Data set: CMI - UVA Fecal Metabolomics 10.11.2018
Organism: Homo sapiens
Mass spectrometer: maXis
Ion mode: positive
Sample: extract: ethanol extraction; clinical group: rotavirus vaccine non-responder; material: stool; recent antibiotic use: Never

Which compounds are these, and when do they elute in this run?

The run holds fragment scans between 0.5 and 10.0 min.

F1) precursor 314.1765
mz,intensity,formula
77.038,96,
84.081,102,C5H10N+
86.096,90,C5H12N+
98.096,294,C6H12N+
105.034,186,C7H5O+
107.049,829,C7H7O+
120.081,999,C8H10N+
121.084,77,
132.081,83,C9H10N+
142.089,68,
149.061,654,C9H9O2+
150.092,836,C9H12NO+
151.038,73,
151.094,90,
157.134,135,
171.148,84,
201.125,623,
314.177,118,C19H24NO3+ (precursor)
F2) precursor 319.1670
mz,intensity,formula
86.097,187,C5H12N+
95.051,91,
106.066,131,C7H8N+
107.051,80,
121.066,75,C8H9O+
130.066,89,C9H8N+
132.028,84,
134.060,242,C8H8NO+
135.069,93,
148.077,999,C9H10NO+
158.118,135,C8H16NO2+
159.118,90,C12H15+
166.088,959,C9H12NO2+
194.083,546,C10H12NO3+
273.158,269,
283.154,78,
301.155,168,C17H21N2O3+
302.163,79,
F3) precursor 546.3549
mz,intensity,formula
83.060,32,
110.071,260,C5H8N3+
111.074,21,
156.078,441,C6H10N3O2+
157.079,25,
157.101,33,
185.133,28,C14H17+
197.134,22,
213.162,25,
333.064,83,
334.069,27,
337.107,67,
337.256,43,C24H33O+
492.323,49,C30H42N3O3+
510.335,84,C30H44N3O4+
528.344,114,C30H46N3O5+
529.351,36,
546.355,999,C30H48N3O6+ (precursor)
F4) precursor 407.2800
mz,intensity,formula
95.085,86,C7H11+
105.068,79,
119.086,95,C9H11+
125.097,70,C8H13O+
145.102,80,C11H13+
155.085,69,
157.103,149,
197.133,104,C15H17+
211.152,102,
213.163,72,
225.163,69,
237.164,123,
335.240,172,
343.264,75,C23H35O2+
353.250,999,C24H33O2+
354.256,143,
371.259,636,C24H35O3+
372.263,230,
F5) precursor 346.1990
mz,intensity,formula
86.097,856,C5H12N+
116.071,173,C5H10NO2+
120.083,156,
125.060,198,C7H9O2+
129.104,122,C6H13N2O+
132.102,231,C6H14NO2+
139.039,124,C7H7O3+
153.056,186,C8H9O3+
154.063,149,C8H10O3+•
185.082,890,C9H13O4+
186.086,103,
187.108,999,C8H15N2O3+
189.127,103,C11H15N3+•
201.124,649,C9H17N2O3+
203.130,99,
215.103,324,C9H15N2O4+
229.118,228,
247.134,142,C13H17N3O2+•
F6) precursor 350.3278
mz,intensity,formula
85.101,71,C6H13+
89.060,402,
99.117,74,C7H15+
107.071,124,C4H11O3+
133.086,136,
148.118,45,
151.098,999,C6H15O4+
163.148,70,
204.141,45,
205.212,42,
258.100,50,
333.294,175,
F7) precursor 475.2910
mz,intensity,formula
95.015,70,
97.028,57,C5H5O2+
113.023,108,C5H5O3+
123.009,999,
124.011,82,
125.026,90,
141.019,802,C6H5O4+
159.030,328,C6H7O5+
169.014,514,C7H5O5+
187.025,679,C7H7O6+
197.010,146,C8H5O6+
215.019,483,C8H7O7+
217.024,66,
225.078,87,C11H13O5+
243.088,186,C11H15O6+
271.083,250,
299.152,61,C15H23O6+
473.331,78,
F8) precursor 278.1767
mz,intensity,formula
91.055,44,C7H7+
95.086,73,C7H11+
103.054,50,C8H7+
109.101,46,C8H13+
118.068,99,
119.074,106,C8H9N+•
120.081,157,C8H10N+
125.060,43,C7H9O2+
130.065,68,C9H8N+
166.087,45,C9H12NO2+
172.110,41,
211.078,52,
214.160,108,C15H20N+
232.171,999,C15H22NO+
233.175,194,
276.202,61,
278.177,221,C16H24NO3+ (precursor)
F9) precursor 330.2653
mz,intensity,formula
81.071,151,C6H9+
83.086,49,C6H11+
87.044,43,C4H7O2+
95.049,46,C6H7O+
95.085,101,C7H11+
105.035,131,C7H5O+
109.107,53,
111.118,45,C8H15+
123.117,105,C9H15+
135.118,96,C10H15+
149.061,999,C9H9O2+
150.062,83,
173.125,47,
195.137,54,
211.136,50,
259.206,50,C18H27O+
277.227,55,
295.233,127,
F10) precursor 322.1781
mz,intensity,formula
86.096,127,C5H12N+
93.072,55,
103.053,57,
120.081,843,C8H10N+
121.064,64,
121.085,57,
128.060,50,
129.104,999,C6H13N2O+
130.104,65,
137.070,46,
143.072,47,
157.098,293,C7H13N2O2+
162.090,48,
166.088,564,
167.093,153,
219.145,49,
265.149,57,
322.181,94,C16H24N3O4+ (precursor)
F11) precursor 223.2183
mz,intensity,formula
84.081,26,C5H10N+
86.097,202,C5H12N+
87.100,23,
120.080,26,C8H10N+
134.097,29,
136.114,126,C9H14N+
138.128,74,C9H16N+
140.144,27,C9H18N+
148.112,23,
150.126,34,
206.192,544,C14H24N+
207.195,79,
223.219,999,C14H27N2+ (precursor)
F12) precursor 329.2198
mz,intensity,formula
85.029,46,C4H5O2+
95.085,125,C7H11+
99.044,31,C5H7O2+
109.102,38,C8H13+
115.087,33,C5H11N2O+
116.071,66,C5H10NO2+
130.098,41,C5H12N3O+
137.061,109,C8H9O2+
137.096,66,C9H13O+
149.061,112,C9H9O2+
151.077,34,C9H11O2+
155.107,191,C9H15O2+
158.094,88,
163.076,67,C10H11O2+
175.120,148,C6H15N4O2+
311.212,40,
312.195,60,C15H26N3O4+
329.221,999,
F13) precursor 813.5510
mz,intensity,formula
131.087,98,C10H11+
211.149,87,C16H19+
225.164,92,C17H21+
235.152,182,
245.156,143,C16H21O2+
271.173,121,
293.191,88,C21H25O+
317.232,85,
335.237,438,C24H31O+
336.244,83,
353.248,999,C24H33O2+
354.254,132,
355.259,96,
371.256,288,
389.270,741,C24H37O4+
390.273,185,
407.276,303,C31H35+
408.282,140,
F14) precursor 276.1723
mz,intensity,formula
95.061,199,C5H7N2+
138.129,66,C9H16N+
150.128,56,C10H16N+
232.183,999,C14H22N3+
233.185,222,
276.174,69,C15H22N3O2+ (precursor)
F15) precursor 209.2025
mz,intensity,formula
105.034,133,
122.097,158,C8H12N+
138.129,342,C9H16N+
139.129,31,
149.060,317,
192.176,680,C13H22N+
193.180,57,
209.202,999,C13H25N2+ (precursor)
F16) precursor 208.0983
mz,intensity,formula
85.065,59,C5H9O+
95.086,112,C7H11+
120.082,999,C8H10N+
121.070,67,
121.086,100,
123.078,66,
131.055,51,
133.101,76,C10H13+
139.113,126,
148.115,53,
149.096,52,C10H13O+
151.113,114,
152.072,69,C8H10NO2+
161.104,52,
162.092,307,C10H12NO+
163.075,95,C10H11O2+
166.087,372,C9H12NO2+
192.137,56,
F17) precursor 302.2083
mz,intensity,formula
84.080,193,
86.096,905,C5H12N+
110.072,83,C5H8N3+
114.094,255,
116.071,101,C5H10NO2+
129.072,81,
130.069,81,
132.104,192,
137.059,106,
142.123,269,C8H16NO+
143.119,999,C7H15N2O+
144.121,146,
159.094,315,
171.115,103,
187.108,751,C8H15N2O3+
188.115,106,
256.192,390,
302.205,200,

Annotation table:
F1 (314.1765): The ion is C19H24NO3+. Retention 2.86 min.
F2 (319.1670): Ion C17H23N2O4+, likely [M+H]+ of C17H22N2O4; structure open. Retention 3.09 min.
F3 (546.3549): Formula C30H47N3O6, ion [M+H]+. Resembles His-CA (CC(CCC(=O)NC(Cc1c[nH]cn1)C(=O)O)C1CCC2C3C(O)CC4CC(O)CCC4(C)C3CC(O)C12C) but not peak for peak; possibly an isomer. The isomer His-bMCA (CC(CCC(=O)NC(Cc1c[nH]cn1)C(=O)O)C1CCC2C3C(O)C(O)C4CC(O)CCC4(C)C3CCC12C) fits about as well. Retention 3.18 min.
F4 (407.2800): The ion is C24H39O5+. Likely class: Steroids and steroid derivatives. Retention 3.34 min.
Candidates, with the chance of each: 3beta,7alpha,12alpha-Trihydroxychol-5-en-24-oic Acid, CC(CCC(=O)O)C1CCC2C3C(O)C=C4CC(O)CCC4(C)C3CC(O)C12C as [M+H]+ (6%); CC(CCC(=O)O)C1CCC2C3C(O)C(O)C4CC(O)CCC4(C)C3CC(O)C12C as [M+H-H2O]+ (5%); 3-alpha-7-beta-12-keto, CC(CCC(=O)O)C1CCC2C3C(O)CC4CC(O)CCC4(C)C3CC(=O)C12C as [M+H]+ (4%); something else (85%)
F5 (346.1990): Ion C15H28N3O6+, likely [M+H]+ of C15H27N3O6; structure open. Retention 2.74 min.
F6 (350.3278): Ion C19H44NO4+, likely [M+NH4]+ of C19H40O4; structure open. Likely class: Organooxygen compounds. Retention 6.40 min.
Candidates for C19H40O4 [M+NH4]+, with the chance of each: 2-[2-(2-tridecoxyethoxy)ethoxy]ethanol, CCCCCCCCCCCCCOCCOCCOCCO (50%); something else (50%)
F7 (475.2910): Ion C24H43O9+, likely [M+H]+ of C24H42O9; structure open. Likely class: Carboxylic acids and derivatives. Retention 6.47 min.
Candidates for C24H42O9 [M+H]+, with the chance of each: CCCCOC(=O)CC(C(=O)OCCCC)C(C(=O)OCCCC)C(O)C(=O)OCCCC (in silico) (12%); something else (88%)
F8 (278.1767): Ion C16H24NO3+, likely [M+H]+ of C16H23NO3; structure open. Likely class: Carboxylic acids and derivatives. Retention 3.11 min.
Candidates for C16H23NO3 [M+H]+, with the chance of each: CCCCCC(=O)CNC(Cc1ccccc1)C(=O)O (in silico) (18%); something else (82%)
F9 (330.2653): The ion is C18H36NO4+. Retention 4.53 min.
F10 (322.1781): Ion C16H24N3O4+, likely [M+H]+ of C16H23N3O4; structure open. Retention 2.78 min.
F11 (223.2183): Ion C14H27N2+, likely [M+H]+ of C14H26N2; structure open. Retention 3.45 min.
F12 (329.2198): Ion C15H29N4O4+, likely [M+H]+ of C15H28N4O4; structure open. Likely class: Carboxylic acids and derivatives. Retention 2.88 min.
F13 (813.5510): The ion is C48H77O10+. Likely class: Steroids and steroid derivatives. Retention 3.69 min.
F14 (276.1723): The ion is C15H22N3O2+. Retention 3.01 min.
Candidates for C15H21N3O2 [M+H]+, with the chance of each: CCCCCc1cccn1C(Cc1cnc[nH]1)C(=O)O (in silico) (12%); something else (88%)
F15 (209.2025): The ion is C13H25N2+. Retention 3.29 min.
F16 (208.0983): Ion C11H14NO3+, likely [M+H]+ of C11H13NO3; structure open. Likely class: Carboxylic acids and derivatives. Retention 2.90 min.
Candidates for C11H13NO3 [M+H]+, with the chance of each: N-acetylphenylalanine, CC(=O)NC(Cc1ccccc1)C(=O)O (35%); something else (65%)
F17 (302.2083): The ion is C14H28N3O4+. Retention 2.81 min.
Candidates for C14H27N3O4 [M+H]+, with the chance of each: Gly-Ile-Leu, CCC(C)C(NC(=O)CN)C(=O)NC(CC(C)C)C(=O)O (10%); Gly-Leu-Leu, CC(C)CC(NC(=O)C(CC(C)C)NC(=O)CN)C(=O)O (9%); Gly-Ile-Ile, CCC(C)C(NC(=O)C(NC(=O)CN)C(C)CC)C(=O)O (6%); Gly-Leu-Ile, CCC(C)C(NC(=O)C(CC(C)C)NC(=O)CN)C(=O)O (6%); CC(C)CC(N)C(=O)NCC(=O)NC(CC(C)C)C(=O)O (5%); something else (64%)
